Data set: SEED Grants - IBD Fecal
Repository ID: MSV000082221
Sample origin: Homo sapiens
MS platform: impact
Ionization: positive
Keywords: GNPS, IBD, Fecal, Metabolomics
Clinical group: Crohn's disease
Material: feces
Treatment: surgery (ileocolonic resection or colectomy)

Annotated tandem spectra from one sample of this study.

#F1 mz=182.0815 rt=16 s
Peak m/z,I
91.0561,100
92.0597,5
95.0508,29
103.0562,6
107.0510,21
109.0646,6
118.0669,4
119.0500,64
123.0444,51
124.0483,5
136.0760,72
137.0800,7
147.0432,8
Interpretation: [M+H]+, C9H11NO3, c1cc(O)ccc1CC(N)C(=O)O, Tyrosine [level 2] Could also be 3-Hydroxyphenylalanine (NC(Cc1cccc(O)c1)C(=O)O). Belongs to Organic acids and derivatives > Carboxylic acids and derivatives.

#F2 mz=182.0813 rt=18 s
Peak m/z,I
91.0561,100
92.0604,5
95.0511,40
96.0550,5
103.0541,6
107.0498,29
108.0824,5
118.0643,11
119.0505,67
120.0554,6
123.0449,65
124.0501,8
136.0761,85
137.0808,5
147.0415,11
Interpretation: Putatively Tyrosine (C9H11NO3, [M+H]+): NC(Cc1ccc(O)cc1)C(=O)O. (Organic acids and derivatives > Carboxylic acids and derivatives)

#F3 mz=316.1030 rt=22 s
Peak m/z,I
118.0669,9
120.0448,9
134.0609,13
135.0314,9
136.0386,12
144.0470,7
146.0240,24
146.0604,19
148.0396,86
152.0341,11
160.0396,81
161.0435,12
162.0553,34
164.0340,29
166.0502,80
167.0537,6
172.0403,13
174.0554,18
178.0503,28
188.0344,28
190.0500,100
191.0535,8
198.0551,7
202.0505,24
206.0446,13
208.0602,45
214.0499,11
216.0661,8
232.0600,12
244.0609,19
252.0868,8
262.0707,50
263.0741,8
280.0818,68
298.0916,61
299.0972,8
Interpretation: Ion C13H18NO8+, likely [M+H]+ of C13H17NO8; structure open.
Chance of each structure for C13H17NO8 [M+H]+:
- O=C(O)c1cccc(O)c1NCC(=O)C(O)C(O)C(O)CO (in silico), p=11%
- O=C(O)c1cccc(O)c1NCC1(O)OC(CO)C(O)C1O (in silico), p=4%
- none of these, p=85%

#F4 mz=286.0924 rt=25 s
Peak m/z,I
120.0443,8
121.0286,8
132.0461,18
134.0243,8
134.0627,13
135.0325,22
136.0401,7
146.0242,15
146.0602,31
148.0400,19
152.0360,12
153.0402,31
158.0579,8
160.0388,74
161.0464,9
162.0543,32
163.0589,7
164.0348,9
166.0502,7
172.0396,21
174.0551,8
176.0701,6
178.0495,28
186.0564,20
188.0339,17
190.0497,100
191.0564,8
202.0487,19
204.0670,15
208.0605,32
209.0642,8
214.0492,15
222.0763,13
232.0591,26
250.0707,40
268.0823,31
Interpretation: Ion C12H16NO7+, likely [M+H]+ of C12H15NO7; structure open.
Chance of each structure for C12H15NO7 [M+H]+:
- O=C(O)c1cccc(O)c1NCC(=O)C(O)C(O)CO (in silico), p=13%
- O=C(O)c1cccc(O)c1NCC1(O)OCC(O)C1O (in silico), p=3%
- none of these, p=84%

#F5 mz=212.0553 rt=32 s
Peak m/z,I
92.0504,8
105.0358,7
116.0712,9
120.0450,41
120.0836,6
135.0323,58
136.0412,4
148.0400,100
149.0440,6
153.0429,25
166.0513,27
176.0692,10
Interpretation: Ion C9H10NO5+, likely [M+H]+ of C9H9NO5; structure open.
Chance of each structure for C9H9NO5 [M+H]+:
- O=C(O)CNc1c(O)cccc1C(=O)O (in silico), p=11%
- 3-(carboxymethylamino)-2-hydroxybenzoic acid, O=C(O)CNc1cccc(C(=O)O)c1O, p=6%
- 5-(carboxymethylamino)-2-hydroxybenzoic acid, O=C(O)CNc1ccc(O)c(C(=O)O)c1, p=5%
- none of these, p=78%

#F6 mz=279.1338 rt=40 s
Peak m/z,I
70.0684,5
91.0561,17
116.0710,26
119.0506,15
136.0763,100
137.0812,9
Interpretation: [M+H]+, C14H18N2O4, NC(Cc1ccc(O)cc1)C(=O)N1CCCC1C(=O)O, tyrosyl-proline [level 2]. Class: Organic acids and derivatives > Carboxylic acids and derivatives.

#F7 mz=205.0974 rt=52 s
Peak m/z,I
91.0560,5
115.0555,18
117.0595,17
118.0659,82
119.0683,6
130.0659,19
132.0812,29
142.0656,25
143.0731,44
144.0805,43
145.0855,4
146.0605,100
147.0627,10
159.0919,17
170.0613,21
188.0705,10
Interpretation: Putatively Tryptophan (C11H12N2O2, [M+H]+): NC(Cc1c[nH]c2ccccc12)C(=O)O Stereochemistry is not determined. Belongs to Organoheterocyclic compounds > Indoles and derivatives.

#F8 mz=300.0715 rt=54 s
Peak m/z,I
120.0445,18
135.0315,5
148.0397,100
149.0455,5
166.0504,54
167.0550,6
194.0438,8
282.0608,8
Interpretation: Ion C12H14NO8+, likely [M+H]+ of C12H13NO8; structure open.

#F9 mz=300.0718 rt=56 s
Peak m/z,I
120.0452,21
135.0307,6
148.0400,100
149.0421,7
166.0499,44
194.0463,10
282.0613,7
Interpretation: Ion C12H14NO8+, likely [M+H]+ of C12H13NO8; structure open.

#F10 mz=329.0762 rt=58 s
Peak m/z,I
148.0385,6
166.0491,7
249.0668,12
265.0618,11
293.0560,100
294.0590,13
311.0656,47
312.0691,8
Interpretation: Ion C16H13N2O6+, likely [M+H]+ of C16H12N2O6; structure open.
Chance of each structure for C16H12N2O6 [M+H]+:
- Actinocin, Cc1c2oc3c(C)ccc(C(=O)O)c3nc-2c(C(=O)O)c(N)c1=O, p=11%
- none of these, p=89%

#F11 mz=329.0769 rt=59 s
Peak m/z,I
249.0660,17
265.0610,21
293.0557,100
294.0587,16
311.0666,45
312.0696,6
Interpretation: Ion C16H13N2O6+, likely [M+H]+ of C16H12N2O6; structure open.
Chance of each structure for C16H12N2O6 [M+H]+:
- Actinocin, Cc1c2oc3c(C)ccc(C(=O)O)c3nc-2c(C(=O)O)c(N)c1=O, p=11%
- none of these, p=89%

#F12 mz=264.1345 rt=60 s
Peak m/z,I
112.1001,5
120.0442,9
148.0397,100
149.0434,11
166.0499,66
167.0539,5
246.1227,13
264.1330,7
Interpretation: Best formula C13H17N3O3 as [M+H]+; not identified further.
